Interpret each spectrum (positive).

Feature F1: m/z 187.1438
**big peaks (> 50 %)** 56.0501 [C3H6N+], 74.0605 [C3H8NO+], 86.0965 [C5H12N+]
**mid-size peaks (15–50 %)** 41.0394 [C3H5+], 43.0546 [C3H7+], 44.0497 [C2H6N+], 57.0333 [C3H5O+], 58.0652 [C3H8N+], 84.0435 [C4H6NO+], 86.0606 [C4H8NO+], 142.1207
**small peaks (≤ 15 %)** 68.0491 [C4H6N+], 70.0642 [C4H8N+], 73.0402 [C2H5N2O+], 82.0650 [C5H8N+], 98.0959 [C6H12N+], 100.0738, 124.1139, 126.1252, 127.8616, 131.1609, 138.9795
What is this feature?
Composition C9H19N2O2+; not identified further.

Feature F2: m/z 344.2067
**big peaks (> 50 %)** 85.0287 [C4H5O2+], 119.0849 [C9H11+], 137.0968 [C9H13O+], 165.0919, 344.2056 [C17H30NO6+ (precursor)]
**mid-size peaks (15–50 %)** 60.0817, 147.0812, 267.1276, 286.1106
**small peaks (≤ 15 %)** 84.9607, 95.0835, 99.9862, 102.0355, 123.0816, 132.0106, 144.1027, 244.0028, 245.1144, 249.8003, 257.0360, 271.0294, 327.0570
What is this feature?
[M+H]+ of CAR 10:2;O2, C17H29NO6 (rule-based lipid annotation).

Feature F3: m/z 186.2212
**big peaks (> 50 %)** 57.0696 [C4H9+], 186.2199 [C12H28N+ (precursor)]
**mid-size peaks (15–50 %)** 72.9376, 84.0795, 128.1425 [C8H18N+], 130.1587 [C8H20N+]
**small peaks (≤ 15 %)** 41.0394 [C3H5+], 43.0540 [C3H7+], 56.9427, 70.9570, 72.0798 [C4H10N+], 74.0964 [C4H12N+], 83.9779, 84.9594, 106.9535, 112.9552, 117.0714, 125.0085, 126.0517, 140.9644, 154.9789, 158.0581
Best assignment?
Composition C12H28N+; not identified further.

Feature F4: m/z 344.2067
**big peaks (> 50 %)** 239.1279 [C13H19O4+], 344.2054 [C17H30NO6+ (precursor)]
**mid-size peaks (15–50 %)** 60.0814 [C3H10N+], 85.0281 [C4H5O2+], 95.0853 [C7H11+], 121.0751, 137.0954 [C9H13O+], 267.1220 [C14H19O5+]
**small peaks (≤ 15 %)** 43.0180 [C2H3O+], 45.0341 [C2H5O+], 96.0887, 97.0096, 119.0861 [C9H11+], 144.1015 [C7H14NO2+], 147.0772, 165.0905 [C10H13O2+], 167.1181, 185.0789, 236.0670, 240.1332, 253.0260, 324.1179
Best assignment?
Level 3: CAR 10:2;O2 | C17H29NO6 | [M+H]+.

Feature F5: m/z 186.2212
**big peaks (> 50 %)** 57.0706 [C4H9+], 130.1588 [C8H20N+], 186.2197 [C12H28N+ (precursor)]
**mid-size peaks (15–50 %)** 74.0970 [C4H12N+], 84.0803, 111.9521, 113.9626, 116.0597, 140.0545
**small peaks (≤ 15 %)** 41.0381 [C3H5+], 55.0559, 56.9441, 70.9595, 72.0810 [C4H10N+], 97.9678, 100.9393, 103.0550, 108.9576, 126.0432, 138.9327, 138.9799, 168.9485
What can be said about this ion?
Composition C12H28N+; not identified further. Likely class: Organonitrogen compounds.

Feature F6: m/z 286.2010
**big peaks (> 50 %)** 85.0287 [C4H5O2+]
**mid-size peaks (15–50 %)** 286.2010 [C15H28NO4+ (precursor)]
**small peaks (≤ 15 %)** 60.0811 [C3H10N+], 97.1000 [C7H13+], 125.0979, 164.8715, 227.1258
Annotation?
Level 3: CAR 8:1 | C15H27NO4 | [M+H]+.

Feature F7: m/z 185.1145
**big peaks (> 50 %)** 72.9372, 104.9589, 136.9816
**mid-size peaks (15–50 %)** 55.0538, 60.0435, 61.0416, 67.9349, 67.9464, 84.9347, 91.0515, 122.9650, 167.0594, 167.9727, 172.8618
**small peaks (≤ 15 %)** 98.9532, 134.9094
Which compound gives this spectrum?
Unassigned.

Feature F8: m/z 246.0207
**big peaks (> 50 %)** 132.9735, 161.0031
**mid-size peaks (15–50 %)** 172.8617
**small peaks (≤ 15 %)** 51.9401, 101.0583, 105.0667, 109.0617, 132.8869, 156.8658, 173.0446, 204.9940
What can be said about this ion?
Unassigned.

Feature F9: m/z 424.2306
**big peaks (> 50 %)** 396.2341 [C17H30N7O4+], 424.2289 [C18H30N7O5+ (precursor)]
**small peaks (≤ 15 %)** 70.0651 [C4H8N+], 112.0867 [C5H10N3+], 157.1075 [C6H13N4O+], 195.1127 [C10H15N2O2+], 211.1091, 228.1341 [C10H18N3O3+], 268.1274, 367.2080 [C16H27N6O4+], 379.2074 [C17H27N6O4+], 397.2354, 406.2183 [C18H28N7O4+], 407.2034 [C18H27N6O5+]
Best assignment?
Likely formula C18H29N7O5 ([M+H]+, ion C18H30N7O5+).
Chance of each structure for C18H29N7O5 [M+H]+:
- N=C(N)NCCCC1NC(=O)C2CCCN2C(=O)C2CC(O)CN2C(=O)CNC1=O (in silico), p=18%
- N=C(N)NCCCC1NC(=O)C2CC(O)CN2C(=O)CNC(=O)C2CCCN2C1=O (in silico), p=4%
- other, p=78%

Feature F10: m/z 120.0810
**big peaks (> 50 %)** 77.0388 [C6H5+], 103.0541 [C8H7+]
**mid-size peaks (15–50 %)** 91.0546 [C7H7+], 120.0806 [C8H10N+ (precursor)]
**small peaks (≤ 15 %)** 93.0699 [C7H9+]
Identity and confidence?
Composition C8H10N+; not identified further.

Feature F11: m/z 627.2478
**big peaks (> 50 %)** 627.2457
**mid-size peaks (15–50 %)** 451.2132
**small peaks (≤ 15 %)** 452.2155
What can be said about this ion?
No confident match or formula.

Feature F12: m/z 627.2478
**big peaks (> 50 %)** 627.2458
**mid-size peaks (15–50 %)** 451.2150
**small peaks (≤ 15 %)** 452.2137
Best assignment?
No annotation.

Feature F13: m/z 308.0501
**big peaks (> 50 %)** 198.0309 [C9H9ClNO2+]
**mid-size peaks (15–50 %)** 152.0258 [C8H7ClN+], 170.0365 [C8H9ClNO+]
**small peaks (≤ 15 %)** 169.0048 [C8H6ClO2+ (piece *C(C(=O)O)c1ccccc1Cl)]
Annotation?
[M+H]+ of Clopidogrel carboxylic acid (C15H14ClNO2S); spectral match. O=C(O)C(c1ccccc1Cl)N1CCc2sccc2C1. Compound class: Carboxylic acids and derivatives.

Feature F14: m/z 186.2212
**big peaks (> 50 %)** 130.1587 [C8H20N+ (piece *N(CCCC)CCCC)], 186.2208 [C12H28N+ (precursor)]
**mid-size peaks (15–50 %)** 41.0392, 57.0702 [C4H9+ (piece *CCCC)], 74.0967 [C4H12N+]
**small peaks (≤ 15 %)** 72.0813 [C4H10N+], 128.1428 [C8H18N+ (piece *N(CCCC)CCCC)]
Annotation?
Tributylamine, C12H27N, [M+H]+, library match (level 2). SMILES CCCCN(CCCC)CCCC. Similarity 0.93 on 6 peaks.

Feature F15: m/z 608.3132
**big peaks (> 50 %)** 415.2523 [C18H39O10+]
**mid-size peaks (15–50 %)** 89.0595 [C4H9O2+], 133.0852 [C6H13O3+]
**small peaks (≤ 15 %)** 45.0339 [C2H5O+], 177.1115 [C8H17O4+], 416.2553, 608.3112 [C24H50NO16+ (precursor)]
Annotation?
Likely formula C24H46O16 ([M+NH4]+, ion C24H50NO16+). Likely class: Organooxygen compounds.
Chance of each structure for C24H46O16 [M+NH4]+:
- O=C(O)C1OC(OCCOCCOCCOCCOCCOCCOCCOCCOCCO)C(O)C(O)C1O (in silico), p=18%
- other, p=82%

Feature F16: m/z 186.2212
**big peaks (> 50 %)** 130.1588 [C8H20N+], 186.2213 [C12H28N+ (precursor)]
**mid-size peaks (15–50 %)** 57.0703 [C4H9+], 74.0966 [C4H12N+]
**small peaks (≤ 15 %)** 41.0391 [C3H5+], 72.0813 [C4H10N+], 116.0607, 128.1423 [C8H18N+]
Best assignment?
Composition C12H28N+; not identified further. Likely class: Organonitrogen compounds.

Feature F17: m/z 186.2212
**big peaks (> 50 %)** 186.2215 [C12H28N+ (precursor)]
**mid-size peaks (15–50 %)** 41.0395, 57.0704 [C4H9+], 74.0969 [C4H12N+], 130.1590 [C8H20N+]
**small peaks (≤ 15 %)** 72.0815 [C4H10N+], 128.1430 [C8H18N+], 168.0564
What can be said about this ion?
Composition C12H28N+; not identified further. Likely class: Organonitrogen compounds.

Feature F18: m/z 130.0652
**big peaks (> 50 %)** 130.0652 [C9H8N+ (precursor)]
**mid-size peaks (15–50 %)** 56.9424, 77.0387 [C6H5+], 103.0542 [C8H7+]
**small peaks (≤ 15 %)** 41.0394 [C3H5+], 55.9354, 57.0698, 59.9310, 60.9375, 69.9389, 71.9295, 72.9375, 84.0820, 86.9395, 102.0466 [C8H6+•], 128.0489
What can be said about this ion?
Composition C9H8N+; not identified further.

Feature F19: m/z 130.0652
**big peaks (> 50 %)** 130.0651 [C9H8N+ (precursor)]
**mid-size peaks (15–50 %)** 56.9429, 77.0389 [C6H5+], 103.0545 [C8H7+]
**small peaks (≤ 15 %)** 41.0391 [C3H5+], 51.0232 [C4H3+], 52.9479, 53.9480, 55.9346, 57.0705, 59.9309, 65.9409, 71.9286, 72.9371, 97.9688, 102.0474, 128.0496
Identity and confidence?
Composition C9H8N+; not identified further.

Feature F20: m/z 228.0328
**big peaks (> 50 %)** 156.0116 [C6H6NO2S+], 228.0323 [C9H10NO4S+ (precursor)]
**mid-size peaks (15–50 %)** 85.0284 [C4H5O2+]
**small peaks (≤ 15 %)** 56.9651, 86.0312, 167.8572, 182.0268 [C8H8NO2S+], 184.0418 [C8H10NO2S+]
Annotation?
Tentative composition C9H10NO4S+.

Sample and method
Organism or sample type: Homo sapiens
MS platform: 6545 Q-TOF LC/MS
Study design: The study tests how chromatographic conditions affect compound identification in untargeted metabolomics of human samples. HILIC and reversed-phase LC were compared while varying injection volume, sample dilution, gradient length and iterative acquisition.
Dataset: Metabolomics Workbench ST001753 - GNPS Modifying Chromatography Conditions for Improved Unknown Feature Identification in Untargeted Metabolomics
